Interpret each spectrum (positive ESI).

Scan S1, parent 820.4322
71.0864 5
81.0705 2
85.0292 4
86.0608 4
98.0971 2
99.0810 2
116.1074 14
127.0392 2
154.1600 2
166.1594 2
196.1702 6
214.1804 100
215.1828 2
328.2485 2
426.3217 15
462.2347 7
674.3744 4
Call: Unknown. CE 27.5.

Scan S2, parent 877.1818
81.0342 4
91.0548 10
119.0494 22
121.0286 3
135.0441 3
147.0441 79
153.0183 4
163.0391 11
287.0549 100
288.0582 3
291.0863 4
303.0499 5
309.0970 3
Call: Not annotated. CE 27.5.

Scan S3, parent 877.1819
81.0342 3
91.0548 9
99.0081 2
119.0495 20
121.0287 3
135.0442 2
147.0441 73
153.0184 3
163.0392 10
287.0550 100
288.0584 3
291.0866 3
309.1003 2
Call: No annotation. CE 27.5.

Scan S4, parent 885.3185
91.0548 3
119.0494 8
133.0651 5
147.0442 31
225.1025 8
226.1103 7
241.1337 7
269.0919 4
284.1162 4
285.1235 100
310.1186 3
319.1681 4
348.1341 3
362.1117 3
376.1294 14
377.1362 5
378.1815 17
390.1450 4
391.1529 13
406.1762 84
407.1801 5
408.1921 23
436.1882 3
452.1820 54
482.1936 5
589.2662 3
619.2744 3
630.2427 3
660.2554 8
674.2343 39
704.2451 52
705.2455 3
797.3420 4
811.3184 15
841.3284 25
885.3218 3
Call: No confident match or formula. CE 27.5.

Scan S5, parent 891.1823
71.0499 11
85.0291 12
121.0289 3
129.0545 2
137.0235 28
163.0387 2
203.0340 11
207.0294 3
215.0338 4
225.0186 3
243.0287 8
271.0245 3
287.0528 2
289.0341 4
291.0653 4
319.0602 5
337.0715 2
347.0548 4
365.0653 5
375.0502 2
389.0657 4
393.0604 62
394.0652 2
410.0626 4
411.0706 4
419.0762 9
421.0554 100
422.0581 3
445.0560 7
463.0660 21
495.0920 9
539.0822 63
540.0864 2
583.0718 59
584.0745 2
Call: Not annotated. CE 27.5.

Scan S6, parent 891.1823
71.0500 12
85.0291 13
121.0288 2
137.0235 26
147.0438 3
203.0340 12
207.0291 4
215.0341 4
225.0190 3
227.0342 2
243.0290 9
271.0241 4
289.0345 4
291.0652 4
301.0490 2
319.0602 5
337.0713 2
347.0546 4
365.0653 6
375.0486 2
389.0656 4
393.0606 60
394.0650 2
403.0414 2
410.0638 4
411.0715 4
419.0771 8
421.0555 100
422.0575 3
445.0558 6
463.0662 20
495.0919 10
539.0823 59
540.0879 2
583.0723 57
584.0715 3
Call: Unassigned. CE 27.5.

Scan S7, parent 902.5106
67.0551 48 C5H7+
69.0707 12 C5H9+
79.0549 44 C6H7+
81.0342 10 C5H5O+
81.0706 51 C6H9+
83.0134 8 C4H3O2+
83.0499 12 C5H7O+
83.0862 14 C6H11+
85.0291 21 C4H5O2+
91.0396 10 C3H7O3+
91.0548 26 C7H7+
93.0704 51 C7H9+
95.0496 8 C6H7O+
95.0861 36 C7H11+
97.0289 13 C5H5O2+
105.0703 20 C8H9+
107.0860 31 C8H11+
109.1015 17 C8H13+
117.0702 13 C9H9+
119.0858 19 C9H11+
121.1014 21 C9H13+
123.0807 8 C8H11O+
131.0857 13 C10H11+
133.1013 10 C10H13+
135.1170 20 C10H15+
145.1013 20 C11H13+
149.1325 7 C11H17+
163.1119 22 C11H15O+
173.1327 8 C13H17+
227.1277 11 C12H19O4+
261.2215 20 C18H29O+
283.1540 100 C15H23O5+
335.2580 93
525.3572 7
543.3680 93
561.3792 7 C33H53O7+
Call: C45H76NO17+; most likely C45H72O17 as [M+NH4]+. No structure assigned. (p = 0.94). CE 27.5.

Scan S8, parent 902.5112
67.0551 38 C5H7+
69.0707 8 C5H9+
79.0550 34 C6H7+
81.0342 11 C5H5O+
81.0706 42 C6H9+
83.0136 7 C4H3O2+
83.0498 10 C5H7O+
83.0861 12 C6H11+
85.0291 19 C4H5O2+
91.0397 11 C3H7O3+
91.0549 21 C7H7+
93.0705 43 C7H9+
95.0498 8 C6H7O+
95.0862 34 C7H11+
97.0291 10 C5H5O2+
105.0704 15 C8H9+
107.0495 7 C7H7O+
107.0861 23 C8H11+
109.0651 6 C7H9O+
109.1016 14 C8H13+
117.0702 9 C9H9+
119.0859 15 C9H11+
121.1015 20 C9H13+
123.0807 7 C8H11O+
131.0859 10 C10H11+
133.1013 8 C10H13+
135.1169 16 C10H15+
145.1013 18 C11H13+
163.1120 19 C11H15O+
209.1171 7 C12H17O3+
227.1279 11 C12H19O4+
261.2217 16 C18H29O+
283.1541 100 C15H23O5+
335.2583 69 C21H35O3+
525.3605 6 C33H49O5+
543.3685 57 C33H51O6+
Call: C45H76NO17+; most likely C45H72O17 as [M+NH4]+. No structure assigned. (p = 0.94). CE 27.5.

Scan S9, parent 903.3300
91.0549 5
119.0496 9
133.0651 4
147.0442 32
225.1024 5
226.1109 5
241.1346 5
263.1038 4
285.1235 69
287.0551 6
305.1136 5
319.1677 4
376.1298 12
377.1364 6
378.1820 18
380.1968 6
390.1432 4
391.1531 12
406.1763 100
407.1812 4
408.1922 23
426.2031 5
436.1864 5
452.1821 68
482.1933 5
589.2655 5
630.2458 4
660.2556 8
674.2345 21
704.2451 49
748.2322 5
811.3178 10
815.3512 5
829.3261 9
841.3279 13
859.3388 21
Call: No confident match or formula. CE 27.5.

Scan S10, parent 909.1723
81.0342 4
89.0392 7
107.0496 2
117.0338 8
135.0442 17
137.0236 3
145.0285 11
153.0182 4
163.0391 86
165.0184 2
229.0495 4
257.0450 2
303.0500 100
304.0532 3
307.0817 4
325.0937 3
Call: Unassigned. CE 27.5.

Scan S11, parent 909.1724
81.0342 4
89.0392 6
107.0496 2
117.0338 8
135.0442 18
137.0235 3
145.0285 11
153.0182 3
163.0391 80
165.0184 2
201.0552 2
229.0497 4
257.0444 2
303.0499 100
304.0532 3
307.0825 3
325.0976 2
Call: Unknown. CE 27.5.

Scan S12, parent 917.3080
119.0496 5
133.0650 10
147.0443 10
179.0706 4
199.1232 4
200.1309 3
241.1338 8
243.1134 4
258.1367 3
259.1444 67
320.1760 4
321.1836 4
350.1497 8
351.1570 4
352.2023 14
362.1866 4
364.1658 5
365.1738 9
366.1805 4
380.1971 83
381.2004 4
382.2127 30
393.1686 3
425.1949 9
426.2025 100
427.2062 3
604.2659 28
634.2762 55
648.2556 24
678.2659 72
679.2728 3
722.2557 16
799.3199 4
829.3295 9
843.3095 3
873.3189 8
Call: Unassigned. CE 27.5.

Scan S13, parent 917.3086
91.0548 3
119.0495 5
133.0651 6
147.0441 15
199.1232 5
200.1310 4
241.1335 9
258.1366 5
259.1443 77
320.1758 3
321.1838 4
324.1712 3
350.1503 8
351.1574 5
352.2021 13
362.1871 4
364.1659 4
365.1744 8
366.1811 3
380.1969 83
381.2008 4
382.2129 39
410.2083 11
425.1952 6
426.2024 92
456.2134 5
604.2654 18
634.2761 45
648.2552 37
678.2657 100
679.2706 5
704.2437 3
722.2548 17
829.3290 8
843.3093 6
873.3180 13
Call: Unassigned. CE 27.5.

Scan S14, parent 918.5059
67.0551 42 C5H7+
69.0707 8 C5H9+
79.0550 34 C6H7+
81.0706 45 C6H9+
83.0862 10 C6H11+
85.0292 10 C4H5O2+
91.0396 7 C3H7O3+
91.0549 28 C7H7+
93.0705 41 C7H9+
95.0861 31 C7H11+
97.0290 10 C5H5O2+
99.0082 15 C4H3O3+
105.0704 20 C8H9+
107.0860 25 C8H11+
109.0288 8 C6H5O2+
109.1017 15 C8H13+
117.0702 7 C9H9+
119.0858 17 C9H11+
121.1015 16 C9H13+
123.1172 7 C9H15+
127.0394 6 C6H7O3+
131.0857 9 C10H11+
133.1014 37 C10H13+
135.1172 14 C10H15+
147.1171 5 C11H15+
149.1326 6 C11H17+
151.1123 12 C10H15O+
161.0964 16 C11H13O+
179.1065 10 C11H15O2+
189.0913 7 C12H13O2+
225.1121 11 C12H17O4+
261.2214 20 C18H29O+
299.1490 86 C15H23O6+
335.2582 100 C21H35O3+
541.3529 11 C33H49O6+
559.3641 60 C33H51O7+
Call: C45H76NO18+; most likely C45H72O18 as [M+NH4]+. No structure assigned. (p = 0.90). CE 27.5.

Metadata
Source given for the study: Nephrolepis auriculata
Mass spectrometer: Q Exactive
Data set: Reference metabolome of Nephrolepis auriculata, several tissues, redundant spectra removed
